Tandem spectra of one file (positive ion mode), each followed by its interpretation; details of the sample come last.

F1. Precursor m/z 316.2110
62.0602 59 C2H8NO+
81.0698 54 C6H9+
102.0912 999 C5H12NO+
115.0388 40 C5H7O3+
123.1166 235 C9H15+
316.2111 460 C16H30NO5+ (precursor)
Assignment: Likely formula C16H29NO5 ([M+H]+, ion C16H30NO5+). Eluted at 1.9 min.
Chance of each structure for C16H29NO5 [M+H]+: COC(=O)CCC(=O)OCCN1C(C)(C)CC(O)CC1(C)C (11%); CC1(C)CC(OC(=O)CCCC(=O)O)CC(C)(C)N1CCO (in silico) (3%); COC(=O)CCC(=O)OC1CC(C)(C)N(CCO)C(C)(C)C1 (in silico) (3%); other (83%)

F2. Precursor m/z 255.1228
57.0701 637 C4H9+
67.0541 423 C5H7+
69.0698 586 C5H9+
71.0854 310 C5H11+
79.0540 464 C6H7+
81.0697 521 C6H9+
83.0854 494 C6H11+
93.0698 354 C7H9+
95.0853 486 C7H11+
97.0646 580 C6H9O+
97.1010 266 C7H13+
107.0855 327 C8H11+
121.1008 284 C9H13+
125.0231 659 C6H5O3+
135.1169 427 C10H15+
141.0544 999 C7H9O3+
165.0657 298
169.0491 899 C8H9O4+ (C5H10O lost)
193.0855 539 C11H13O3+ (C2H6O2 lost)
219.1009 344 C13H15O3+ (2 H2O lost)
237.1089 449
255.1215 316 C13H19O5+ (precursor)
Assignment: Likely formula C13H18O5 ([M+H]+, ion C13H19O5+). Eluted at 2.0 min.

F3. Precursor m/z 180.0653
94.0649 999 C6H8N+ (C3H2O3 lost)
95.0489 114 C6H7O+ (C3H3NO2 lost)
105.0697 70 C8H9+ (CHNO3 lost)
120.0442 111 C7H6NO+ (C2H4O2 lost)
121.0645 80 C8H9O+ (CHNO2 lost)
133.0646 71
136.0755 205 C8H10NO+ (CO2 lost)
138.0546 159 C7H8NO2+ (C2H2O lost)
161.0594 101
162.0538 135 C9H8NO2+ (H2O lost)
180.0649 710 C9H10NO3+ (precursor)
Assignment: Ion formula C9H10NO3+; adduct and structure open. Eluted at 2.0 min.

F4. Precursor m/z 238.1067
79.0540 51 C6H7+
125.0231 66 C6H5O3+
142.0496 43 C6H8NO3+ (C6H8O lost)
151.0387 44 C8H7O3+ (C4H9NO lost)
153.0907 95 C9H13O2+ (C3H3NO2 lost)
163.0386 138 C9H7O3+ (C3H9NO lost)
181.0854 65 C10H13O3+ (C2H3NO lost)
198.1121 999
219.0646 214
220.0683 57
238.1071 78 C12H16NO4+ (precursor)
Assignment: Ion formula C12H16NO4+; adduct and structure open. Eluted at 2.1 min.

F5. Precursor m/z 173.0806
55.0544 135 C4H7+
57.0336 169 C3H5O+
67.0542 513 C5H7+
73.0647 291 C4H9O+
81.0697 118 C6H9+ (C2H4O4 lost)
83.0854 68 C6H11+ (C2H2O4 lost)
86.0962 80
95.0853 74 C7H11+ (CH2O4 lost)
101.0231 999 C4H5O3+ (C4H8O lost)
109.0645 63 C7H9O+ (CH2O2 + H2O lost)
109.1010 792
113.0595 63 C6H9O2+ (C2H4O2 lost)
119.0336 756 C4H7O4+ (C4H6 lost)
122.0190 277
127.0750 72 C7H11O2+ (CH2O2 lost)
132.0032 97
137.0595 65 C8H9O2+ (2 H2O lost)
146.0597 91
148.9767 134
149.9400 98
150.0138 658
173.0802 263 C8H13O4+ (precursor)
Assignment: Ion formula C8H13O4+; adduct and structure open. Eluted at 2.1 min.

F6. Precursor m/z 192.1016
110.0598 11 C6H8NO+ (C5H6O lost)
121.0646 20 C8H9O+ (C3H5NO lost)
122.0596 13 C7H8NO+ (C4H6O lost)
146.0599 15 C9H8NO+ (C2H6O lost)
147.0802 22 C10H11O+ (CH3NO lost)
151.0387 20
160.0514 31 C10H8O2+•
163.0749 26 C10H11O2+ (CH3N lost)
168.9767 13
174.0545 93
175.0749 257 C11H11O2+ (NH3 lost)
192.1014 999 C11H14NO2+ (precursor)
Assignment: Ion formula C11H14NO2+; adduct and structure open. Eluted at 2.1 min.

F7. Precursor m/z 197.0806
83.0125 83 C4H3O2+
97.0281 154 C5H5O2+
100.0390 99
109.0645 74 C7H9O+ (C3H4O3 lost)
111.0801 145 C7H11O+ (C3H2O3 lost)
115.0386 226 C5H7O3+ (C5H6O lost)
125.0230 439 C6H5O3+ (C4H8O lost)
125.0593 336 C7H9O2+ (C3H4O2 lost)
135.0801 93 C9H11O+ (CH2O3 lost)
137.0594 165 C8H9O2+ (C2H4O2 lost)
138.0910 69
139.0386 357 C7H7O3+ (C3H6O lost)
139.0749 250 C8H11O2+ (C2H2O2 lost)
142.0495 443
143.0335 78 C6H7O4+ (C4H6 lost)
153.0905 999 C9H13O2+ (CO2 lost)
156.1015 115
171.1010 90
178.0857 79
180.1014 298
181.0854 507
197.0804 238 C10H13O4+ (precursor)
Assignment: Ion formula C10H13O4+; adduct and structure open. Eluted at 2.1 min.

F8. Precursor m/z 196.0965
69.0698 36 C5H9+
81.0697 72 C6H9+
95.0489 55 C6H7O+
97.0283 45 C5H5O2+ (C5H9NO lost)
109.0646 73 C7H9O+ (C3H5NO2 lost)
112.0754 53 C6H10NO+ (C4H4O2 lost)
113.9634 128
122.0961 38 C8H12N+ (C2H2O3 lost)
123.0438 42 C7H7O2+ (C3H7NO lost)
131.9740 86
133.0645 34 C9H9O+ (CH5NO2 lost)
136.0389 46 C7H6NO2+ (C3H8O lost)
137.0594 167 C8H9O2+ (C2H5NO lost)
140.0339 35 C6H6NO3+ (C4H8 lost)
150.0910 76 C9H12NO+ (CH2O2 lost)
151.0751 42 C9H11O2+ (CH3NO lost)
154.0493 31 C7H8NO3+ (C3H6 lost)
165.0880 211
166.0923 30
178.0858 260 C10H12NO2+ (H2O lost)
179.0698 48 C10H11O3+ (NH3 lost)
196.0964 999 C10H14NO3+ (precursor)
Assignment: Ion formula C10H14NO3+; adduct and structure open. Eluted at 2.3 min.

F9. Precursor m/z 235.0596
95.0490 457 C6H7O+
102.0911 40
161.0957 43
175.0751 82
189.0543 493 C11H9O3+ (CH2O2 lost)
189.0901 88
191.0698 68 C11H11O3+ (CO2 lost)
193.0492 192 C10H9O4+ (C2H2O lost)
207.0647 40 C11H11O4+ (CO lost)
217.0492 999 C12H9O4+ (H2O lost)
217.0825 213
218.0525 58
235.0592 140 C12H11O5+ (precursor)
Assignment: Ion formula C12H11O5+; adduct and structure open. Eluted at 2.3 min.

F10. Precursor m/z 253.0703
81.0698 54 C6H9+
85.0283 78 C4H5O2+
95.0489 151 C6H7O+
95.0852 44
123.0437 100 C7H7O2+
141.0548 67 C7H9O3+
165.0544 45 C9H9O3+ (C3H4O3 lost)
167.0334 79 C8H7O4+ (C4H6O2 lost)
177.0546 59 C10H9O3+ (C2H4O3 lost)
189.0543 376 C11H9O3+ (CH2O2 + H2O lost)
193.0492 950 C10H9O4+ (C2H4O2 lost)
193.0843 94
194.0529 60
195.0282 54 C9H7O5+ (C3H6O lost)
211.0953 78
212.1277 216
217.0491 999 C12H9O4+ (2 H2O lost)
218.0524 80
235.0596 574 C12H11O5+ (H2O lost)
235.0938 78
236.0630 51
Assignment: Likely formula C12H12O6 ([M+H]+, ion C12H13O6+). Eluted at 2.3 min.

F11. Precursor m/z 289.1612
90.9764 100
113.0596 46 C6H9O2+
151.0724 513
163.0725 99
165.0880 998
195.0986 999 C7H11N6O+ (C3H10O3 lost)
196.1017 42
227.1250 74 C8H15N6O2+ (C2H6O2 lost)
243.0657 43
271.0597 78
Assignment: Likely formula C10H20N6O4 ([M+H]+, ion C10H21N6O4+). Eluted at 2.4 min.
Chance of each structure for C10H20N6O4 [M+H]+: COCN(CO)c1nc(N)nc(N(COC)COC)n1 (50%); COCNc1nc(NCOC)nc(N(CO)COC)n1 (13%); other (37%)

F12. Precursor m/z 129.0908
55.0545 101 C4H7+ (C3H6O2 lost)
69.0698 999 C5H9+ (C2H4O2 lost)
70.0732 45
83.0490 51 C5H7O+ (C2H6O lost)
83.0853 184 C6H11+ (CH2O2 lost)
84.0442 155
86.0962 75
87.0803 87 C5H11O+ (C2H2O lost)
97.0074 168
97.0647 70 C6H9O+ (CH4O lost)
111.0803 53 C7H11O+ (H2O lost)
120.0234 45
129.0908 135 C7H13O2+ (precursor)
Assignment: Likely formula C7H12O2 ([M+H]+, ion C7H13O2+). Eluted at 2.4 min.
Chance of each structure for C7H12O2 [M+H]+: 5-propyloxolan-2-one, CCCC1CCC(=O)O1 (6%); 4-Heptenoic acid, CCC=CCCC(=O)O (5%); other (89%)

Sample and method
Source: Alternaria
MS platform: Q Exactive
Study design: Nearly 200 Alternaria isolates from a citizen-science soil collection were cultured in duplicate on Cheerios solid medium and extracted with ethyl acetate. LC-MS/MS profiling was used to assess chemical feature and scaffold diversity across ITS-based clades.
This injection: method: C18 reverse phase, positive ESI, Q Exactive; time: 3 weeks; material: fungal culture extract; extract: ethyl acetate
Title: Chemical and Genetic Fungal Diversity
Keywords: LCMS, ALTERNARIA
